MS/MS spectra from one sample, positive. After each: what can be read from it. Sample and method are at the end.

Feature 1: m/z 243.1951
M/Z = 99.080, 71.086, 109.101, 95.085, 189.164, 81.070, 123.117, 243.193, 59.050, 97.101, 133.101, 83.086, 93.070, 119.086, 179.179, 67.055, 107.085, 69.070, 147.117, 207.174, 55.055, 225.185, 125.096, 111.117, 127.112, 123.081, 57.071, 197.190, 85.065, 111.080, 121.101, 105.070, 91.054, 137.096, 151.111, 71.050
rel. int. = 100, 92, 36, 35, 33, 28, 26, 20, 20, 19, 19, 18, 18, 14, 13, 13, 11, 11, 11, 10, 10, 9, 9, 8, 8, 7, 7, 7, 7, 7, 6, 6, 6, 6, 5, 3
annotation = C6H11O+, C5H11+, C8H13+, C7H11+, C14H21+ (3 H2O lost), C6H9+, C9H15+, C14H27O3+ (precursor), -, C7H13+, C10H13+, C6H11+, C7H9+, C9H11+, C13H23+ (CH2O2 + H2O lost), C5H7+, C8H11+, C5H9+, C11H15+ (C3H12O3 lost), C14H23O+ (2 H2O lost), C4H7+, C14H25O2+ (H2O lost), C8H13O+, -, C8H15O+, -, C4H9+, -, -, C7H11O+, C9H13+, C8H9+, C7H7+, -, -, C4H7O+
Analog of FA 18:2;O; mass difference -54.0470, -C4H6. Likely C14H26O3, observed as [M+H]+. The scaffold is a hypothesis. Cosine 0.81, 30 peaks. Eluted at 4.0 min.

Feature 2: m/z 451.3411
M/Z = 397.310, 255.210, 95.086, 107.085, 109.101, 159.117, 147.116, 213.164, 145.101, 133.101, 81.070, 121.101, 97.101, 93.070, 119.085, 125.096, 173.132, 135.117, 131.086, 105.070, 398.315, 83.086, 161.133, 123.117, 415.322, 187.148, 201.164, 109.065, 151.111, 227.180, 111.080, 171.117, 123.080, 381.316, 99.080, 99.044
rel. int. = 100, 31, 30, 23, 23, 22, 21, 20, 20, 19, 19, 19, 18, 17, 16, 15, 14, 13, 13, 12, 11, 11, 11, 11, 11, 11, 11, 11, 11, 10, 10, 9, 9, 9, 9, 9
annotation = C27H41O2+ (3 H2O lost), -, C7H11+, C8H11+, C8H13+, C12H15+, C11H15+, C16H21+, C11H13+, C10H13+, C6H9+, C9H13+, C7H13+, C7H9+, C9H11+, -, C13H17+, C10H15+, -, C8H9+, -, -, C12H17+, C9H15+, C27H43O3+ (2 H2O lost), C14H19+, C15H21+, -, -, -, -, C13H15+, -, -, -, -
Tentative: trihydroxycholestanoic acid (C27H46O5, [M+H]+), CC(CCCC(C)C1CCC2C3C(O)CC4CC(O)CCC4(C)C3CC(O)C12C)C(=O)O, or a close isomer. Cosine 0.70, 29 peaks. Eluted at 4.0 min.

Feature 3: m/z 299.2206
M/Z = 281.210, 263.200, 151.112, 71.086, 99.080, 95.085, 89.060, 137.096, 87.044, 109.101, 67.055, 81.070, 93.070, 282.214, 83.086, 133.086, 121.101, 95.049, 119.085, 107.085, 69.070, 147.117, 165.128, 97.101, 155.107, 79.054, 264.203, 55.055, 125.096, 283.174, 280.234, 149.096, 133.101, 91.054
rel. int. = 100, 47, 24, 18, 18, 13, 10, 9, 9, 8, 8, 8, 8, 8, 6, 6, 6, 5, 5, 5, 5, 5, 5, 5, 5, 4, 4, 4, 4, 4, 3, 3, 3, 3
annotation = C17H29O3+ (H2O lost), C17H27O2+ (2 H2O lost), C10H15O+, C5H11+, C6H11O+, C7H11+, -, C9H13O+, -, C8H13+, C5H7+, C6H9+, C7H9+, -, C6H11+, -, C9H13+, C6H7O+, C9H11+, C8H11+, C5H9+, C11H15+, C11H17O+, C7H13+, C9H15O2+, C6H7+, -, C4H7+, C8H13O+, -, -, C10H13O+, C10H13+, C7H7+
Level 3: related to FA 18:2;O, with +O -CH2 (+1.9793 Da). Likely C17H30O4, observed as [M+H]+. The link is tentative. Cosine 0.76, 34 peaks. Eluted at 3.9 min.

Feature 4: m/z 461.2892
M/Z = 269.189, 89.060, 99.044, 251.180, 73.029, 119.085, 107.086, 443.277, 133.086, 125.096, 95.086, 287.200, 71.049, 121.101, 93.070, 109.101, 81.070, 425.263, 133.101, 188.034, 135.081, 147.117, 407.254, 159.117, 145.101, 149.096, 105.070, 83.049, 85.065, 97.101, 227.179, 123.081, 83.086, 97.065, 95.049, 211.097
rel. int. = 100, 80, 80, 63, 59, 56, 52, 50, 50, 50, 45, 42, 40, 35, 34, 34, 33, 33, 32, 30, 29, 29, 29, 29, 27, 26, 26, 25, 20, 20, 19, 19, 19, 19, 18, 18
annotation = C19H25O+, -, C5H7O2+, C19H23+, C3H5O2+, C9H11+, C8H11+, C27H39O5+ (H2O lost), -, C8H13O+, C7H11+, C19H27O2+, C4H7O+, C9H13+, C7H9+, C8H13+, C6H9+, -, C10H13+, -, C9H11O+, C11H15+, -, C12H15+, C11H13+, C10H13O+, C8H9+, C5H7O+, C5H9O+, C7H13+, C17H23+, C8H11O+, C6H11+, C6H9O+, C6H7O+, C11H15O4+
Ion formula C27H41O6+; adduct and structure open. Estimated probability 0.96. Eluted at 3.7 min.

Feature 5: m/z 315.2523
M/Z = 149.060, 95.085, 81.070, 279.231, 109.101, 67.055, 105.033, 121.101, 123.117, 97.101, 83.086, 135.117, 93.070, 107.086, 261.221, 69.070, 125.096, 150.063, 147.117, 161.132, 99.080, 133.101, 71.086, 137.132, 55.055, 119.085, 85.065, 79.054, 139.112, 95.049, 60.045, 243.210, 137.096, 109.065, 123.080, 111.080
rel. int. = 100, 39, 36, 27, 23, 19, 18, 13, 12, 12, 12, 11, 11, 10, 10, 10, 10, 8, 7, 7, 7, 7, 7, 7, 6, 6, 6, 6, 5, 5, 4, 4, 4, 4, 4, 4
annotation = -, C7H11+, C6H9+, C18H31O2+ (2 H2O lost), C8H13+, C5H7+, C7H5O+, C9H13+, C9H15+, C7H13+, C6H11+, C10H15+, C7H9+, C8H11+, C18H29O+ (3 H2O lost), C5H9+, -, -, C11H15+, C12H17+, C6H11O+, C10H13+, C5H11+, C10H17+, C4H7+, C9H11+, C5H9O+, C6H7+, -, -, -, C18H27+ (H8O4 lost), -, -, -, -
Level 3: C18H34O4 | [M+H]+ | FA 18:1;O2 or isomer. Only the carbons, unsaturation and extra oxygens of the chain are known. (fatty acid). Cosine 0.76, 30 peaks. Eluted at 3.7 min.

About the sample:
Source given for the study: environmental samples
MS platform: Q Exactive
Preparation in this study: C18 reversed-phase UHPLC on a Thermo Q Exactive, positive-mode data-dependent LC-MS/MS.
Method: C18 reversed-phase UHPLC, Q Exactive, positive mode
Title: EMP 500 Metabolomics
Keywords: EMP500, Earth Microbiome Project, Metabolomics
